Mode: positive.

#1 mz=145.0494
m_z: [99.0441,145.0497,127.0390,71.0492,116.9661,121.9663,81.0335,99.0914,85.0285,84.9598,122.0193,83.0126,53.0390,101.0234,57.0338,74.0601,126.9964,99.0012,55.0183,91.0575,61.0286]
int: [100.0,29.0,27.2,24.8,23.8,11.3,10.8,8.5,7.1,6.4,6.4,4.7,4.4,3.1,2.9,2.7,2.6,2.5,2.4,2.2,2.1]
Ion formula C6H9O4+; adduct and structure open. May be an in-source fragment. It comes off at 248 s.
Peaks: m/z 145.0497 C6H9O4+ (precursor); m/z 127.0390 C6H7O3+ (loss of H2O); m/z 99.0441 C5H7O2+ (loss of CH2O2); m/z 85.0285 C4H5O2+ (loss of C2H4O2); m/z 83.0126 C4H3O2+ (loss of C2H6O2); m/z 81.0335 C5H5O+ (loss of CH2O2 + H2O); m/z 71.0492 C4H7O+ (loss of C2H2O3); m/z 53.0390 C4H5+ (loss of C2H4O4)

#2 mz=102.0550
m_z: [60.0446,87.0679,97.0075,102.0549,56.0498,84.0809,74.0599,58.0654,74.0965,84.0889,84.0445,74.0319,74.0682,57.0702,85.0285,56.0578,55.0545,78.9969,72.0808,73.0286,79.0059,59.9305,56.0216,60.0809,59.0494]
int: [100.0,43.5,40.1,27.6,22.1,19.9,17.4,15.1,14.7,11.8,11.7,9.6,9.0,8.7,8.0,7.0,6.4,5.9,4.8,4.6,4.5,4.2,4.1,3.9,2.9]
Ion formula C4H8NO2+; adduct and structure open. It comes off at 249 s.
Peaks: m/z 102.0549 C4H8NO2+ (precursor); m/z 85.0285 C4H5O2+ (loss of NH3); m/z 84.0445 C4H6NO+ (loss of H2O); m/z 74.0599 C3H8NO+ (loss of CO); m/z 73.0286 C3H5O2+ (loss of CH3N); m/z 60.0446 C2H6NO+ (loss of C2H2O); m/z 58.0654 C3H8N+ (loss of CO2); m/z 56.0498 C3H6N+ (loss of CH2O2)

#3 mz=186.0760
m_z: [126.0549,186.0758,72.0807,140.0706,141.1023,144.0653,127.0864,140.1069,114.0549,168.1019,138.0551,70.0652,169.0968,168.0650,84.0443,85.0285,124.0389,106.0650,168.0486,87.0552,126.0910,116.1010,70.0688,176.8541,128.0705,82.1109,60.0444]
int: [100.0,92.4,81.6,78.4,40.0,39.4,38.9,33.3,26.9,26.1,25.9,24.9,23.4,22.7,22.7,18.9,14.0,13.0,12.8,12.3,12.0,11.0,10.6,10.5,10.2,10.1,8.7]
Ion formula C8H12NO4+; adduct and structure open. It comes off at 248 s.
Peaks: m/z 186.0758 C8H12NO4+ (precursor); m/z 168.0650 C8H10NO3+ (loss of H2O); m/z 144.0653 C6H10NO3+ (loss of C2H2O); m/z 140.0706 C7H10NO2+ (loss of CH2O2); m/z 138.0551 C7H8NO2+ (loss of CH4O2); m/z 128.0705 C6H10NO2+ (loss of C2H2O2); m/z 126.0549 C6H8NO2+ (loss of C2H4O2); m/z 124.0389 C6H6NO2+ (loss of C2H6O2); m/z 114.0549 C5H8NO2+ (loss of C3H4O2); m/z 106.0650 C7H8N+ (loss of CH4O4); m/z 85.0285 C4H5O2+; m/z 84.0443 C4H6NO+; m/z 72.0807 C4H10N+; m/z 70.0652 C4H8N+; m/z 60.0444 C2H6NO+

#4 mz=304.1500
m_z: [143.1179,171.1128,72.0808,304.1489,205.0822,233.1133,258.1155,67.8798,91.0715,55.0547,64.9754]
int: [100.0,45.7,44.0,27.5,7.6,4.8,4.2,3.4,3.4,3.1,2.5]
Likely formula C12H21N3O6 ([M+H]+, ion C12H22N3O6+). Likely class: Polypeptides. It comes off at 249 s.
Possible structures for C12H21N3O6 [M+H]+ (probability): Val-Ala-Asp, CC(NC(=O)C(N)C(C)C)C(=O)NC(CC(=O)O)C(=O)O 0.08; Ala-Val-Asp, CC(N)C(=O)NC(C(=O)NC(CC(=O)O)C(=O)O)C(C)C 0.03; something else 0.89
Peaks: m/z 304.1489 C12H22N3O6+ (precursor); m/z 233.1133 C9H17N2O5+ (loss of C3H5NO); m/z 205.0822 C7H13N2O5+ (loss of C5H9NO); m/z 171.1128 C8H15N2O2+; m/z 143.1179 C7H15N2O+; m/z 72.0808 C4H10N+

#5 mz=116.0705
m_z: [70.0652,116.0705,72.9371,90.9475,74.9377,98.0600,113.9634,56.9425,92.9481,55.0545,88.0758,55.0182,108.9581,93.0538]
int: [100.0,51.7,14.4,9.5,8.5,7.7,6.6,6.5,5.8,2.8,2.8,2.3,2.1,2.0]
Ion formula C5H10NO2+; adduct and structure open. Likely class: Carboxylic acids and derivatives. It comes off at 250 s.
Possible structures for C5H9NO2 [M+H]+ (probability): Proline, O=C(O)C1CCCN1 0.41; something else 0.59
Peaks: m/z 116.0705 C5H10NO2+ (precursor); m/z 98.0600 C5H8NO+ (loss of H2O); m/z 70.0652 C4H8N+ (loss of CH2O2)

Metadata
Source: Homo sapiens
This injection: extract: wet; material: stool; method: LC-MS/MS positive, data-dependent MS2 setting IE1; treatment: vegan diet
Title: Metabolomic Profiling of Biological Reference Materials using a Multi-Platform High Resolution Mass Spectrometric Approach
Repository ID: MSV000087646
